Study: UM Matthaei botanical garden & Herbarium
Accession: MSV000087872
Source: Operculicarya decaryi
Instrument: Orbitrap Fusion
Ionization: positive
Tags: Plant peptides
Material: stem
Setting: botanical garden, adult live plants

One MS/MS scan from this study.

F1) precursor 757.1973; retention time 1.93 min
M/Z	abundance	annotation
123.0439	0.166	C7H7O2+
127.0390	1.000	C6H7O3+
139.0389	0.738	C7H7O3+
151.0389	0.126	C8H7O3+
179.0335	0.319	C9H7O4+
247.0598	0.201	C13H11O5+
263.0549	0.232	C13H11O6+
275.0549	0.415	C14H11O6+
287.0547	0.774	C15H11O6+
291.0860	0.282	C15H15O6+
299.0552	0.365	C16H11O6+
305.0648	0.194	C15H13O7+
317.0667	0.258
425.0869	0.301	C22H17O9+
Call: Ion C36H37O18+, likely [M+H]+ of C36H36O18; structure open.
Structure candidates for C36H36O18 [M+H]+, most likely first: OCC1OC(OC2Cc3c(O)cc(O)c(C4c5c(O)cc(O)cc5OC(c5ccc(O)c(O)c5)C4O)c3OC2c2cc(O)c(O)c(O)c2)C(O)C(O)C1O: 7%; OCC1OC(OC2Cc3c(O)cc(O)c(C4c5c(O)cc(O)cc5OC(c5cc(O)c(O)c(O)c5)C4O)c3OC2c2ccc(O)c(O)c2)C(O)C(O)C1O (in silico): 5%; none of these: 88%
